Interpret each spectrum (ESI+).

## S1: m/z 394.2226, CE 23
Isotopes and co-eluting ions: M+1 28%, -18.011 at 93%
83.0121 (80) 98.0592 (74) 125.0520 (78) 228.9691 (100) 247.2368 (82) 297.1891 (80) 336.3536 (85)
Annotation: No confident match or formula. Retention time: 1697 s.

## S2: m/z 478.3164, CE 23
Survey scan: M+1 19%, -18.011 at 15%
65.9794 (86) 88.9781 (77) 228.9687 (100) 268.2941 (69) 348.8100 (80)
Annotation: Not annotated. Retention time: 1677 s.

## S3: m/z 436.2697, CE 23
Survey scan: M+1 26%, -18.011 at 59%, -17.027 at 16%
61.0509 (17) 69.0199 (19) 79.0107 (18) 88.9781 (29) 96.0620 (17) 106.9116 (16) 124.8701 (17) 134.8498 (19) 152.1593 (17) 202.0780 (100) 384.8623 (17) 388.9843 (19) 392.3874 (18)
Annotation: No annotation. Retention time: 1687 s.

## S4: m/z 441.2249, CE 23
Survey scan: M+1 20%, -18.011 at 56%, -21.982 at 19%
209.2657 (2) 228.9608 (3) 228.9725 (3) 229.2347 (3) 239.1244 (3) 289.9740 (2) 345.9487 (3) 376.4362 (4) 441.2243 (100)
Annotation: No annotation. Retention time: 1684 s.

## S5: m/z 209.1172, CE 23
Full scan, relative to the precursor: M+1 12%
135.0804 (74)[C9H11O+] 209.1172 (100)[precursor]
Annotation: Composition C12H17O3+; not identified further. Retention time: 1668 s.

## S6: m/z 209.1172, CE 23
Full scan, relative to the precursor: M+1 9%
135.0805 (73)[C9H11O+] 177.0593 (3) 203.0700 (3) 209.1172 (100)[precursor]
Annotation: Composition C12H17O3+; not identified further. Retention time: 1700 s.
Possible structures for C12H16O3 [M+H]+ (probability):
  ethyl 2-(4-methoxyphenyl)propanoate, CCOC(=O)C(C)c1ccc(OC)cc1 (0.10)
  other (0.90)

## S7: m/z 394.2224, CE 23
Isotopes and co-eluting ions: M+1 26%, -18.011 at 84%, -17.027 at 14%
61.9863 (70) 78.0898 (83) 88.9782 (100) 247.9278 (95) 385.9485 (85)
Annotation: Unknown. Retention time: 1740 s.

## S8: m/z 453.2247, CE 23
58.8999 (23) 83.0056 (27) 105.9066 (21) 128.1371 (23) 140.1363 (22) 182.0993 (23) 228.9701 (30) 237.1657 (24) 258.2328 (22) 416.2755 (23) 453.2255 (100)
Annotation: Not annotated. Retention time: 1745 s.

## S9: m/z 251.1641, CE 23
117.0825 (15) 117.0915 (18)[C6H13O2+] 135.0809 (48)[C9H11O+] 210.8408 (17) 251.1641 (100)[precursor]
Annotation: Composition C15H23O3+; not identified further. Retention time: 1682 s.

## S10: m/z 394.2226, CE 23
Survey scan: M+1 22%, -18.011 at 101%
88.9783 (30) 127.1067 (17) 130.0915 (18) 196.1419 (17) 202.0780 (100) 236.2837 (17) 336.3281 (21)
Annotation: Unknown. Retention time: 1719 s.

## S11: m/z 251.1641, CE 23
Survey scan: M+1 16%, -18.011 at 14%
104.8836 (9) 117.0911 (22)[C6H13O2+] 118.1229 (9) 135.0804 (57)[C9H11O+] 202.0893 (18) 230.0434 (10) 251.1639 (100)[precursor]
Annotation: Composition C15H23O3+; not identified further. Retention time: 1667 s.

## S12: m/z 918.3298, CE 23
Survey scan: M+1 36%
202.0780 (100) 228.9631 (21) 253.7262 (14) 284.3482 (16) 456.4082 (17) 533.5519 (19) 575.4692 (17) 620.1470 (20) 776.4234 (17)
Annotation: Unassigned. Retention time: 1687 s.

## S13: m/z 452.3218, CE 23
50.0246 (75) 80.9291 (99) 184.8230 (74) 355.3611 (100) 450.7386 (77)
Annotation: Not annotated. Retention time: 1739 s.

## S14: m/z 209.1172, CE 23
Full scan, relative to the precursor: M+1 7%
57.0129 (2) 135.0804 (76)[C9H11O+] 190.9065 (3) 202.0782 (11) 209.1173 (100)[precursor]
Annotation: Composition C12H17O3+; not identified further. Retention time: 1796 s.

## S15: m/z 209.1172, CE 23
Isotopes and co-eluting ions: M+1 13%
106.0045 (2) 107.9657 (2) 135.0804 (74)[C9H11O+] 196.1297 (2) 203.0711 (1) 209.1172 (100)[precursor]
Annotation: Composition C12H17O3+; not identified further. Retention time: 1678 s.

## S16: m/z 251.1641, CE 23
117.0914 (27)[C6H13O2+] 135.0807 (31)[C9H11O+] 241.1236 (20) 251.1637 (100)[precursor]
Annotation: Composition C15H23O3+; not identified further. Retention time: 1757 s.
Possible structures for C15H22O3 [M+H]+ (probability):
  1-phenoxypropan-2-yl hexanoate, CCCCCC(=O)OC(C)COc1ccccc1 (0.10)
  other (0.90)

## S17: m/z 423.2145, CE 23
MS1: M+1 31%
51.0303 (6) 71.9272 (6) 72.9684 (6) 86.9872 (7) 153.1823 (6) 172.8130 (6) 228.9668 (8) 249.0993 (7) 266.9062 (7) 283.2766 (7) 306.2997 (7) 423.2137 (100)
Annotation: No annotation. Retention time: 1751 s.

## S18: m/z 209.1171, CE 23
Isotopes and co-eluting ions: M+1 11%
48.9366 (2) 123.9280 (3) 135.0805 (68)[C9H11O+] 151.8418 (3) 209.1173 (100)[precursor]
Annotation: Composition C12H17O3+; not identified further. Retention time: 1743 s.

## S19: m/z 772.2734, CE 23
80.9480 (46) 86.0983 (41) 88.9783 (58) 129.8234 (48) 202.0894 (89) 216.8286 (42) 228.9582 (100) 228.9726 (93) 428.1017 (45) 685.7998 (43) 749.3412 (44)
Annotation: Unknown. Retention time: 1743 s.

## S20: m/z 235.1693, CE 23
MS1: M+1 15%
52.9149 (1) 57.0699 (1)[C4H9+] 62.8858 (1) 122.9258 (1) 135.0805 (2)[C9H11O+] 179.1066 (1)[C11H15O2+] 235.1691 (100)[precursor]
Annotation: Composition C15H23O2+; not identified further. Retention time: 1710 s.

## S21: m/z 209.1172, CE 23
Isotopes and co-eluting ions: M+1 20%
75.0519 (3) 135.0804 (78)[C9H11O+] 176.0976 (3) 181.8964 (3) 209.1173 (100)[precursor]
Annotation: Composition C12H17O3+; not identified further. Retention time: 1721 s.
Possible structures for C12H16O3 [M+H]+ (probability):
  ethyl 2-(4-methoxyphenyl)propanoate, CCOC(=O)C(C)c1ccc(OC)cc1 (0.15)
  other (0.85)

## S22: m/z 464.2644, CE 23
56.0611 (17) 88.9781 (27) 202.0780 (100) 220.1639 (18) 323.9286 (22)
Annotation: Unassigned. Retention time: 1702 s.

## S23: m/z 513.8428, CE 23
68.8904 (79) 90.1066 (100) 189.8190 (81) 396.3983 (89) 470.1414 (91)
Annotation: No annotation. Retention time: 1690 s.

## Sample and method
Species: Homo sapiens
Mass spectrometer: Thermo Orbitrap Exploris 240
Preparation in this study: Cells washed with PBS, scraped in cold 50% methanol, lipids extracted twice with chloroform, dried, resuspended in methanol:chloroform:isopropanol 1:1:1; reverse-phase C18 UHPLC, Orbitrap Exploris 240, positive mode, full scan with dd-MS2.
Material: cultured fibroblast cells
Time: 72 hours post infection
Treatment: mock infection
Strain: HFF-hTERT fibroblasts
Sample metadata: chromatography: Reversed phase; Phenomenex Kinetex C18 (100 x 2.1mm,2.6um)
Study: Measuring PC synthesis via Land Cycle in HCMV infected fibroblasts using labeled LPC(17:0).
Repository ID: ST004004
